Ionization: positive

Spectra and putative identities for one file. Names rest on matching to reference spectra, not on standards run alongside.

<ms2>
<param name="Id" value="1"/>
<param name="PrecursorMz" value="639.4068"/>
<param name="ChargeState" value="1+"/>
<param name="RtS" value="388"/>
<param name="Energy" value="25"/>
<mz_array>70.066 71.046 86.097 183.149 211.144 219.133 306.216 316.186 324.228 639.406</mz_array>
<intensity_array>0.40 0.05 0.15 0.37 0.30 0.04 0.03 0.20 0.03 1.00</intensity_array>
<assignment>"C4H8N+" "" "C5H12N+" "C10H19N2O+" "C11H19N2O2+" "C9H19N2O4+" "" "C14H26N3O5+" "C17H30N3O3+" "precursor"</assignment>
</ms2>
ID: Likely formula C31H54N6O8 ([M+H]+, ion C31H55N6O8+). Class: Polypeptides. Confidence 0.96.

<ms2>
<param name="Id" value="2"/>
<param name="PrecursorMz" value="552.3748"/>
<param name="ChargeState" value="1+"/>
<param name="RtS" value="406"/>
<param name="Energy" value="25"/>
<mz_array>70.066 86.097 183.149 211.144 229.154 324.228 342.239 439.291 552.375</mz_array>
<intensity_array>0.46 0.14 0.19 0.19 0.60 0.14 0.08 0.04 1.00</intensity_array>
<assignment>"C4H8N+" "C5H12N+" "C10H19N2O+" "C11H19N2O2+" "C11H21N2O3+" "C17H30N3O3+" "C17H32N3O4+" "C22H39N4O5+" "precursor"</assignment>
</ms2>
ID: Likely formula C28H49N5O6 ([M+H]+, ion C28H50N5O6+). Class: Carboxylic acids and derivatives. Confidence 0.97.
Ranked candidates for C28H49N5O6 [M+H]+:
- CC(C)CC(N)C(=O)N1CCCC1C(=O)NC(CC(C)C)C(=O)N1CCCC1C(=O)NC(CC(C)C)C(=O)O: 33%
- CCC(C)C(N)C(=O)N1CCCC1C(=O)NC(C(=O)N1CCCC1C(=O)NC(C(=O)O)C(C)CC)C(C)CC (in silico): 10%
- other: 57%

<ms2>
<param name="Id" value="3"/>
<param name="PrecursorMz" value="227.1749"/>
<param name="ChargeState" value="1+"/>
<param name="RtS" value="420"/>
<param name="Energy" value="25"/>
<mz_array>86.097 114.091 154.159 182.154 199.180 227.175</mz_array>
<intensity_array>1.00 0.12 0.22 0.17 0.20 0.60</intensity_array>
<assignment>"C5H12N+" "C6H12NO+" "C10H20N+ (C2H3NO2 lost)" "C11H20NO+ (CH3NO lost)" "C11H23N2O+ (CO lost)" "precursor"</assignment>
</ms2>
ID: Composition C12H23N2O2+; not identified further. Class: Carboxylic acids and derivatives. Confidence 1.00.

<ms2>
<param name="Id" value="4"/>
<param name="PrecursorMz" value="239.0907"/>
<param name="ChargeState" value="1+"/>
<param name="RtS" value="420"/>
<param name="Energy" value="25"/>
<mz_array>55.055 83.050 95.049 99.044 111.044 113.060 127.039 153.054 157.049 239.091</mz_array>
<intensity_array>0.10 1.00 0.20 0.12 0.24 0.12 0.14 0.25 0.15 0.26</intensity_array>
<assignment>"C4H7+" "C5H7O+" "C6H7O+" "C5H7O2+" "C6H7O2+" "C6H9O2+" "C6H7O3+" "C8H9O3+ (C4H6O2 lost)" "C7H9O4+ (C5H6O lost)" "precursor"</assignment>
</ms2>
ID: Composition C12H15O5+; not identified further. Confidence 0.96.

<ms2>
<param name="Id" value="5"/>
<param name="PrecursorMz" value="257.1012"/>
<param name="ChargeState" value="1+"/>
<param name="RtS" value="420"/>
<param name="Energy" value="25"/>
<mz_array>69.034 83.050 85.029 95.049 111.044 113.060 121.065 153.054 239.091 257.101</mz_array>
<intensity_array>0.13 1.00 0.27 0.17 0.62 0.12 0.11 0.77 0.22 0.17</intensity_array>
<assignment>"C4H5O+" "C5H7O+" "C4H5O2+" "C6H7O+" "C6H7O2+" "C6H9O2+" "C8H9O+" "C8H9O3+" "C12H15O5+ (H2O lost)" "precursor"</assignment>
</ms2>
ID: Composition C12H17O6+; not identified further. Another ion of the same compound would help confirm this. Confidence 0.94.

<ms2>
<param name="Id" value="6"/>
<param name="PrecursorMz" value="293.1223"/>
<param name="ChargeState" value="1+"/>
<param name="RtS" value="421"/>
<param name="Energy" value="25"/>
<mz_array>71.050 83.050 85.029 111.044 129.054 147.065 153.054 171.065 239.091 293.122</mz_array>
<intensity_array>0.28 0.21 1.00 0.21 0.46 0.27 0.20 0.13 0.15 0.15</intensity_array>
<assignment>"C4H7O+" "C5H7O+" "C4H5O2+" "C6H7O2+" "C6H9O3+" "C6H11O4+" "C8H9O3+" "C8H11O4+" "C12H15O5+ (3 H2O lost)" "precursor"</assignment>
</ms2>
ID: Composition C12H21O8+; not identified further. Confidence 1.00.

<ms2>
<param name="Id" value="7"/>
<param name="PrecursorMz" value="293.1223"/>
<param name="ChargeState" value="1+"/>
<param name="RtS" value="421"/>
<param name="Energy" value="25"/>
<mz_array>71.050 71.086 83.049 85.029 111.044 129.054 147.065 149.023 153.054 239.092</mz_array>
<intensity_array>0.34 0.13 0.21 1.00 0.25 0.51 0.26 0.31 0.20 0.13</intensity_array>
<assignment>"C4H7O+" "C5H11+" "C5H7O+" "C4H5O2+" "C6H7O2+" "C6H9O3+" "C6H11O4+" "C8H5O3+" "C8H9O3+" "C12H15O5+ (3 H2O lost)"</assignment>
</ms2>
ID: Composition C12H21O8+; not identified further. Confidence 1.00.

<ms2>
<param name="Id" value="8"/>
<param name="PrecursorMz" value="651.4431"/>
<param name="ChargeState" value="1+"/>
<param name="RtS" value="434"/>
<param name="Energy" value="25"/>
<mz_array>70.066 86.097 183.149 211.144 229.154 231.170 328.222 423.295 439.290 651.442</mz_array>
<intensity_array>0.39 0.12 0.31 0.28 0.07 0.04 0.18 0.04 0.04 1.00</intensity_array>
<assignment>"C4H8N+" "C5H12N+" "C10H19N2O+" "C11H19N2O2+" "C11H21N2O3+" "C11H23N2O3+" "C14H28N6O3+•" "" "" "precursor"</assignment>
</ms2>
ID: Likely formula C33H58N6O7 ([M+H]+, ion C33H59N6O7+). Confidence 0.97.

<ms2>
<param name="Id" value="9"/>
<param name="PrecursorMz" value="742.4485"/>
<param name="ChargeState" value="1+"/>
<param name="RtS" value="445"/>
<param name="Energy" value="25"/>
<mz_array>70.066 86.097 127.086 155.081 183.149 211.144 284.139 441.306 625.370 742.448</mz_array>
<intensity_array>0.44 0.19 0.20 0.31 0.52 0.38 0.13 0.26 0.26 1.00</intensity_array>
<assignment>"C4H8N+" "C5H12N+" "C6H11N2O+" "C7H11N2O2+" "C10H19N2O+" "C11H19N2O2+" "C16H18N3O2+" "" "C33H49N6O6+" "precursor"</assignment>
</ms2>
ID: Likely formula C38H59N7O8 ([M+H]+, ion C38H60N7O8+). Confidence 0.99.
Ranked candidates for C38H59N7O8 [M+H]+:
- CCC(C)C(NC(=O)C(NC(=O)C1CCCN1C(=O)C(Cc1ccccc1)NC(=O)C1CCCN1C(=O)CN)C(C)CC)C(=O)NC(C(=O)O)C(C)C: 48%
- CCC(C)C(NC(=O)C1CCCN1C(=O)C(Cc1ccccc1)NC(=O)C1CCCN1C(=O)CN)C(=O)NC(CC(C)C)C(=O)NC(C(=O)O)C(C)C: 12%
- other: 40%

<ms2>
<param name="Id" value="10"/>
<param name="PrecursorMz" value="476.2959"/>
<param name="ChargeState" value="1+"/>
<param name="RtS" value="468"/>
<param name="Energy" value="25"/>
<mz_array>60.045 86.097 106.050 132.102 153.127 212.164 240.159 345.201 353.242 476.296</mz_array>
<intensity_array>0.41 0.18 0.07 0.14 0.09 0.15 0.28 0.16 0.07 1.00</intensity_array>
<assignment>"C2H6NO+" "C5H12N+" "C3H8NO3+" "C6H14NO2+" "C10H17O+" "C12H22NO2+" "C13H22NO3+" "C16H29N2O6+" "" "precursor"</assignment>
</ms2>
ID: Likely formula C22H41N3O8 ([M+H]+, ion C22H42N3O8+). Class: Polypeptides. Confidence 1.00.

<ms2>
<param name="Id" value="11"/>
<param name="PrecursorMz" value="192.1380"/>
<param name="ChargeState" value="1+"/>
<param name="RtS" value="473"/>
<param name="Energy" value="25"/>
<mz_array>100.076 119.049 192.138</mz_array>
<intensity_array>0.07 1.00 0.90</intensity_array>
<assignment>"C5H10NO+ (C7H8 lost)" "C8H7O+ (C4H11N lost)" "precursor"</assignment>
</ms2>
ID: Composition C12H18NO+; not identified further. Class: Benzene and substituted derivatives. Confidence 1.00.

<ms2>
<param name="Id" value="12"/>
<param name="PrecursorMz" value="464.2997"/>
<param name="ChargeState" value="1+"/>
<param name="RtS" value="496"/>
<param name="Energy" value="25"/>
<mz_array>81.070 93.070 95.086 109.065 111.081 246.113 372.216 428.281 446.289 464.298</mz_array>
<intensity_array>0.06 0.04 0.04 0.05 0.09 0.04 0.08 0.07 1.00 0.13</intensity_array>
<assignment>"C6H9+" "C7H9+" "C7H11+" "C7H9O+" "C7H11O+" "C14H16NO3+" "" "C26H38NO4+ (2 H2O lost)" "C26H40NO5+ (H2O lost)" "precursor"</assignment>
</ms2>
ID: Composition C26H42NO6+; not identified further. Confidence 0.99.

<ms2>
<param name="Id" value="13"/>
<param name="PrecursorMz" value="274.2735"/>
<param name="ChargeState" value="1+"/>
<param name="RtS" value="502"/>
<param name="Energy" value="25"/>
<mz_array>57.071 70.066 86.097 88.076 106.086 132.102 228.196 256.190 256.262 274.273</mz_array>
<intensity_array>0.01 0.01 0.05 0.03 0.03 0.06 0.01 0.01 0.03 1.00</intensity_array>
<assignment>"C4H9+" "" "" "" "" "" "" "" "" "precursor"</assignment>
</ms2>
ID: Composition C16H36NO2+; not identified further. Confidence 1.00.

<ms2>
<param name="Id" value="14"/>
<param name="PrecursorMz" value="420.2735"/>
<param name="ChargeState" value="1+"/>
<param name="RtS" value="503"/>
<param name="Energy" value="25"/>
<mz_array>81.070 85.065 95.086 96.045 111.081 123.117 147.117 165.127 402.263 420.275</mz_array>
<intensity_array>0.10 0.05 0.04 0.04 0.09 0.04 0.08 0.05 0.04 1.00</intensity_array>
<assignment>"C6H9+" "C5H9O+" "C7H11+" "C5H6NO+" "C7H11O+" "C9H15+" "C11H15+" "C11H17O+" "C24H36NO4+ (H2O lost)" "precursor"</assignment>
</ms2>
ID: Composition C24H38NO5+; not identified further. Confidence 0.96.

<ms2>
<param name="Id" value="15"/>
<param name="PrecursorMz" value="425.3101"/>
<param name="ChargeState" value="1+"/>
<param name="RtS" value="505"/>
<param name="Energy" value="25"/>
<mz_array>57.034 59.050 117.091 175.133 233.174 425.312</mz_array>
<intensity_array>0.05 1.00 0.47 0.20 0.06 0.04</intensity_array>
<assignment>"C3H5O+" "C3H7O+" "C6H13O2+" "C9H19O3+" "C12H25O4+" "precursor"</assignment>
</ms2>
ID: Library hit: PPG (7); C21H44O8; [M+H]+; CC(O)COC(C)COC(C)COC(C)COC(C)COC(C)COC(C)CO. Class: Organooxygen compounds.

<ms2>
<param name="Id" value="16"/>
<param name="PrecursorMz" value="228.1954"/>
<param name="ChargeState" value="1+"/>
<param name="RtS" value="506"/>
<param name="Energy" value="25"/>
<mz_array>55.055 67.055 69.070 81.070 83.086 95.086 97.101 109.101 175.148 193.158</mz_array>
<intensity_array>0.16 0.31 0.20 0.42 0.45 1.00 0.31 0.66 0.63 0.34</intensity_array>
<assignment>"C4H7+" "C5H7+" "C5H9+" "C6H9+" "C6H11+" "C7H11+" "C7H13+" "C8H13+" "C13H19+ (2 H2O + NH3 lost)" "C13H21O+ (H2O + NH3 lost)"</assignment>
</ms2>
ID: Composition C13H26NO2+; not identified further. Class: Fatty Acyls. Confidence 1.00.

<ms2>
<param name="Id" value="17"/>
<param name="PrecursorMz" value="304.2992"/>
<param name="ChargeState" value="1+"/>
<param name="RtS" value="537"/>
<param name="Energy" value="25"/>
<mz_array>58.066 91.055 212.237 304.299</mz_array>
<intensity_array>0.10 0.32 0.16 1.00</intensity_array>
<assignment>"C3H8N+" "C7H7+" "C14H30N+ (C7H8 lost)" "precursor"</assignment>
</ms2>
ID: Benzododecinium, CCCCCCCCCCCC[N+](C)(C)Cc1ccccc1 or a close isomer (C21H38N, [M]+). Class: Benzene and substituted derivatives. Confidence 0.97.
Ranked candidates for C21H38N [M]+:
- Benzododecinium, CCCCCCCCCCCC[N+](C)(C)Cc1ccccc1: 97%
- other: 3%

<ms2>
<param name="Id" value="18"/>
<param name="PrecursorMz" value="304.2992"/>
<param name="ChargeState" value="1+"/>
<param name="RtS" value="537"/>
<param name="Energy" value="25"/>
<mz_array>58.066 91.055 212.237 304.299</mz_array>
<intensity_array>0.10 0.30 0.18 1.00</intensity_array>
<assignment>"C3H8N+" "C7H7+" "C14H30N+ (C7H8 lost)" "precursor"</assignment>
</ms2>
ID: Benzododecinium, CCCCCCCCCCCC[N+](C)(C)Cc1ccccc1 or a close isomer (C21H38N, [M]+). Class: Benzene and substituted derivatives. Confidence 0.97.
Ranked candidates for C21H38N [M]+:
- Benzododecinium, CCCCCCCCCCCC[N+](C)(C)Cc1ccccc1: 97%
- other: 3%

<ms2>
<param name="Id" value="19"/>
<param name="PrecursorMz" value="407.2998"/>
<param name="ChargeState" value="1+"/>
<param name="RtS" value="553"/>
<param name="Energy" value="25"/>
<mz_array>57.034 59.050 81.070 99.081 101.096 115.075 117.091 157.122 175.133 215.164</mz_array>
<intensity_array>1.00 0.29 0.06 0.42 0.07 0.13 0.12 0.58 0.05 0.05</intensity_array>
<assignment>"C3H5O+" "C3H7O+" "C6H9+" "C6H11O+" "C6H13O+" "C6H11O2+" "C6H13O2+" "C9H17O2+" "C9H19O3+" "C12H23O3+"</assignment>
</ms2>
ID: Composition C21H43O7+; not identified further. Class: Organooxygen compounds. Confidence 0.99.

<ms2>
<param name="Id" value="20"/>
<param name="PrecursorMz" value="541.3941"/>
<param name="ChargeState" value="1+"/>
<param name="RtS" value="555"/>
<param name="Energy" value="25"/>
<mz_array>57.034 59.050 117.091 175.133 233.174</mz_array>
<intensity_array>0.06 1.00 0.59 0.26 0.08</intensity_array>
<assignment>"C3H5O+" "C3H7O+" "C6H13O2+" "C9H19O3+" "C12H25O4+"</assignment>
</ms2>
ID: [M+H]+ of PPG (9) (C27H56O10); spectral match. CC(O)COC(C)COC(C)COC(C)COC(C)COC(C)COC(C)COC(C)COC(C)CO

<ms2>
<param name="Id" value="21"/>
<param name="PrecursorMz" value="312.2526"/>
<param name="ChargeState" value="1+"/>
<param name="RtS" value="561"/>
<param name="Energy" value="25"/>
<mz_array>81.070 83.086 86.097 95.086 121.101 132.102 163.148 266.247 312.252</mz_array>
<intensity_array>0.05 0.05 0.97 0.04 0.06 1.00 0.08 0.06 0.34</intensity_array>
<assignment>"C6H9+" "C6H11+" "C5H12N+" "C7H11+" "C9H13+" "C6H14NO2+" "C12H19+" "" "precursor"</assignment>
</ms2>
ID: Composition C18H34NO3+; not identified further. Confidence 0.99.

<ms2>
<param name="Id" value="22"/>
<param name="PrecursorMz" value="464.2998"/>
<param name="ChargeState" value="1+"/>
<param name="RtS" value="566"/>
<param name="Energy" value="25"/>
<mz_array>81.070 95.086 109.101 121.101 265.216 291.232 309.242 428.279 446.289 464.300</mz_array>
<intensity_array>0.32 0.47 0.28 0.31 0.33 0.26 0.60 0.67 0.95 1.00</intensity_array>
<assignment>"C6H9+" "C7H11+" "C8H13+" "C9H13+" "C17H29O2+" "C19H31O2+" "C19H33O3+" "C26H38NO4+ (2 H2O lost)" "C26H40NO5+ (H2O lost)" "precursor"</assignment>
</ms2>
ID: Composition C26H42NO6+; not identified further. Confidence 0.96.

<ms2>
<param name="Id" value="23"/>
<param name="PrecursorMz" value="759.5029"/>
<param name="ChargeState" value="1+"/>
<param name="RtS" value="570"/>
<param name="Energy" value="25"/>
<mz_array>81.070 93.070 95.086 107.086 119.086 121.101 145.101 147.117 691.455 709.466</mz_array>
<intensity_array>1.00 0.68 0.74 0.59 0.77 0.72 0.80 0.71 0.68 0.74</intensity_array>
<assignment>"C6H9+" "C7H9+" "C7H11+" "C8H11+" "C9H11+" "C9H13+" "C11H13+" "C11H15+" "C43H63O7+ (CH8O3 lost)" "C43H65O8+ (CH6O2 lost)"</assignment>
</ms2>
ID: Best ion formula, uncertain: C44H71O10+. Confidence 0.70.

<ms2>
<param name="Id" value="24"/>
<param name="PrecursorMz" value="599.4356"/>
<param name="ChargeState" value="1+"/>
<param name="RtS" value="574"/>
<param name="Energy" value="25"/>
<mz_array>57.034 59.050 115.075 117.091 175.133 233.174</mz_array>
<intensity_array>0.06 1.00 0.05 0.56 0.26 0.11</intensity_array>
<assignment>"C3H5O+" "C3H7O+" "C6H11O2+" "C6H13O2+" "C9H19O3+" "C12H25O4+"</assignment>
</ms2>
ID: Level 2: PPG (10) | C30H62O11 | [M+H]+ | CC(COC(C)COC(C)COC(C)COC(C)COC(C)COC(C)COC(C)COC(C)CO)OCC(C)O

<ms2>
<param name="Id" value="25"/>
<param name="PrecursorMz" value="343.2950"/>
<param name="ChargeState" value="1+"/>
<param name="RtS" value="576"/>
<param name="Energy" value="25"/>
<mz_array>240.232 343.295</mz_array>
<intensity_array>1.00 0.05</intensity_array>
<assignment>"C15H30NO+" "precursor"</assignment>
</ms2>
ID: Composition C19H39N2O3+; not identified further. Confidence 1.00.

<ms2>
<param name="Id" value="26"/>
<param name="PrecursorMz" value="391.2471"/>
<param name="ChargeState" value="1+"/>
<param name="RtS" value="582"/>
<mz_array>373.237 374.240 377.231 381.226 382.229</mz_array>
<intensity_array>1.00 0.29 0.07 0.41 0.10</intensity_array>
<assignment>"C23H33O4+ (H2O lost)" "" "C22H33O5+ (CH2 lost)" "" ""</assignment>
</ms2>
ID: Composition C23H35O5+; not identified further. Confidence 0.97.
Ranked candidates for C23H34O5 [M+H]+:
- COc1c2c(c(OC)c(C(C)C)c1OC)C(=O)CC1C(C)(C)CCCC1(O)C2: 14%
- COc1c2c(c(OC)c(C(C)C)c1OC)C1(O)CC3C(C)(C)CCCC3(C2)O1: 4%
- other: 82%

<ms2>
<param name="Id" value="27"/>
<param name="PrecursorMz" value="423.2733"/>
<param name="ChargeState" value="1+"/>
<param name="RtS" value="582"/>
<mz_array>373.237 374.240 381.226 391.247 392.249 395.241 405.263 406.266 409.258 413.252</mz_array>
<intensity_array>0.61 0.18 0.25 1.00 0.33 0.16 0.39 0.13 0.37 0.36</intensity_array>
<assignment>"C23H33O4+ (CH6O2 lost)" "" "C21H33O6+ (C3H6 lost)" "C23H35O5+ (CH4O lost)" "" "" "C24H37O5+ (H2O lost)" "" "C23H37O6+ (CH2 lost)" ""</assignment>
</ms2>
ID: Composition C24H39O6+; not identified further. Confidence 0.96.

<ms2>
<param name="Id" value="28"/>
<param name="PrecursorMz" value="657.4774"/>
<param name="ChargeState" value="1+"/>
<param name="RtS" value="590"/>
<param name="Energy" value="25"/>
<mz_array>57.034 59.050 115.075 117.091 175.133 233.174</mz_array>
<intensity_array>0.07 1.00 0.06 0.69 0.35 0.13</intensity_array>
<assignment>"C3H5O+" "C3H7O+" "C6H11O2+" "C6H13O2+" "C9H19O3+" "C12H25O4+"</assignment>
</ms2>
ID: Best structure, with high confidence: PPG (11), CC(O)COC(C)COC(C)COC(C)COC(C)COC(C)COC(C)COC(C)COC(C)COC(C)COC(C)CO (C33H68O12, [M+H]+). Class: Organooxygen compounds. Confidence 0.92.
Ranked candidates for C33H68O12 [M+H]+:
- PPG (11), CC(O)COC(C)COC(C)COC(C)COC(C)COC(C)COC(C)COC(C)COC(C)COC(C)COC(C)CO: 92%
- other: 8%

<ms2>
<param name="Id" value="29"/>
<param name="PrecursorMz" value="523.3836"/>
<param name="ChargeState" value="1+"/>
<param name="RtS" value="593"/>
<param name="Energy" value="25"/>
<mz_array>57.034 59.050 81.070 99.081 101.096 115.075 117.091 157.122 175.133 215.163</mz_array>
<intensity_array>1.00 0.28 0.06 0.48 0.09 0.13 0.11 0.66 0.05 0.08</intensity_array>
<assignment>"C3H5O+" "C3H7O+" "C6H9+" "C6H11O+" "C6H13O+" "C6H11O2+" "C6H13O2+" "C9H17O2+" "C9H19O3+" "C12H23O3+"</assignment>
</ms2>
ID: Composition C27H55O9+; not identified further. Class: Organooxygen compounds. Confidence 0.94.

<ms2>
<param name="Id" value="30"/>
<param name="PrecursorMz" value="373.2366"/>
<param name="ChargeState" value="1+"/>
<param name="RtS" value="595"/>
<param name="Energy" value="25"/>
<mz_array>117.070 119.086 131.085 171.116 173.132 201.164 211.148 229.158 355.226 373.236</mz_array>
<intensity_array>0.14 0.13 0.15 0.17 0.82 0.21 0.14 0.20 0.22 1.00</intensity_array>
<assignment>"C9H9+" "C9H11+" "C10H11+" "C13H15+" "C13H17+" "C15H21+" "C16H19+" "C16H21O+" "" "precursor"</assignment>
</ms2>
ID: Composition C23H33O4+; not identified further. Confidence 1.00.
